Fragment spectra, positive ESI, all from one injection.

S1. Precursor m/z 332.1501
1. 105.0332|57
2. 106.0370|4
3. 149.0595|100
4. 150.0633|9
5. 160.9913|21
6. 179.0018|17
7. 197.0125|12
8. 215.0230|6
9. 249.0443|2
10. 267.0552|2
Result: C18H18O5, seen as [M+NH4]+; assigned to Diethylene glycol dibenzoate, O=C(OCCOCCOC(=O)c1ccccc1)c1ccccc1. Class: Benzene and substituted derivatives. Estimated probability 0.93. Elutes at 6.0 min.
Chance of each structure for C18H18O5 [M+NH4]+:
- Diethylene glycol dibenzoate, O=C(OCCOCCOC(=O)c1ccccc1)c1ccccc1: 0.93
- other: 0.07
Annotated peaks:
- m/z 105.0332 C7H5O+ benzoyl
- m/z 149.0595 C9H9O2+ (piece *CCOC(=O)c1ccccc1)

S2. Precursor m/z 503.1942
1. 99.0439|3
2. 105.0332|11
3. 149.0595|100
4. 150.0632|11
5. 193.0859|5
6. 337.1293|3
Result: The ion is C26H31O10+. Class: Benzene and substituted derivatives. Estimated probability 0.99. Elutes at 6.2 min.
Annotated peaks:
- m/z 105.0332 C7H5O+
- m/z 149.0595 C9H9O2+
- m/z 193.0859 C11H13O3+

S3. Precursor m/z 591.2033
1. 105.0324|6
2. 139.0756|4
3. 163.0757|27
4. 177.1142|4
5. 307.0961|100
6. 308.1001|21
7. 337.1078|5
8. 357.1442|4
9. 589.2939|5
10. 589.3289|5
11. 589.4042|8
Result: The ion is C34H32NaO8+. Class: Benzene and substituted derivatives. Estimated probability 0.99. Elutes at 6.5 min.
Annotated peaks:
- m/z 139.0756 C8H11O2+
- m/z 163.0757 C10H11O2+
- m/z 357.1442 C22H22NaO3+

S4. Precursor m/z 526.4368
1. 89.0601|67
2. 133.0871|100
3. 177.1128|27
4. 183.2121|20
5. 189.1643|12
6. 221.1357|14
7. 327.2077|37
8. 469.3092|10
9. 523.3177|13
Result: C27H60NO8+; most likely C27H56O8 as [M+NH4]+. No structure assigned. Class: Organooxygen compounds. Estimated probability 0.96. Elutes at 7.6 min.
Chance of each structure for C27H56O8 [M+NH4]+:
- CCCCCCCCCCCCCOCCOCCOCCOCCOCCOCCOCCO: 0.19
- CCCCCCCCCCCC(C)OCCOCCOCCOCCOCCOCCOCCO (in silico): 0.10
- other: 0.71
Annotated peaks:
- m/z 183.2121 C13H27+
- m/z 189.1643 C14H21+

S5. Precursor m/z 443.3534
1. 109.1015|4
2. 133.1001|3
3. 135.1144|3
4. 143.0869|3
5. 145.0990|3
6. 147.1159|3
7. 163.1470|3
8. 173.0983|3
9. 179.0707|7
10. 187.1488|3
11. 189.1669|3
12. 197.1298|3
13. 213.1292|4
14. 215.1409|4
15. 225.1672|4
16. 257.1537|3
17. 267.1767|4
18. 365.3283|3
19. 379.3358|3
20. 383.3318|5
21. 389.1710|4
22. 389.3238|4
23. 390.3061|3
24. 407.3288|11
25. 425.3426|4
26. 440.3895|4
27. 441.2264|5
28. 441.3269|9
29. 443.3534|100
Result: The ion is C29H47O3+. Estimated probability 0.93. Elutes at 7.9 min.
Chance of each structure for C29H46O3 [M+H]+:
- C=C1C(O)CC(=CC=C2CCCC3(C)C2CCC3C(C)CCCC2(O)CCCC2)CC1O: 0.14
- 7-dehydroporiferasterol peroxide, CCC(C=CC(C)C1CCC2C1(C)CCC1C23C=CC2(CC(O)CCC12C)OO3)C(C)C: 0.13
- other: 0.73
Annotated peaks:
- m/z 109.1015 C8H13+
- m/z 133.1001 C10H13+
- m/z 143.0869 C11H11+
- m/z 147.1159 C11H15+
- m/z 163.1470 C12H19+
- m/z 173.0983 C12H13O+
- m/z 179.0707 C10H11O3+
- m/z 187.1488 C14H19+
- m/z 213.1292 C15H17O+
- m/z 215.1409 C15H19O+
- m/z 257.1537 C17H21O2+
- m/z 379.3358 C28H43+
- m/z 383.3318 C27H43O+
- m/z 389.3238 C29H41+
- m/z 407.3288 C29H43O+
- m/z 425.3426 C29H45O2+
- m/z 443.3534 C29H47O3+ (precursor)

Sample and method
Source: Homo sapiens
Acquired on: maXis
Preparation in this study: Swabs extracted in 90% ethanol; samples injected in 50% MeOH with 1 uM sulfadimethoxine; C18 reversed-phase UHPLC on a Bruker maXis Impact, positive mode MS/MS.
Material: rectal swab
Method: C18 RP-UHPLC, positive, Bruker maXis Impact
Treatment: after probiotic supplement
Clinical group: pregnant
Title: Seed - Probiotic Supplement During Pregnancy
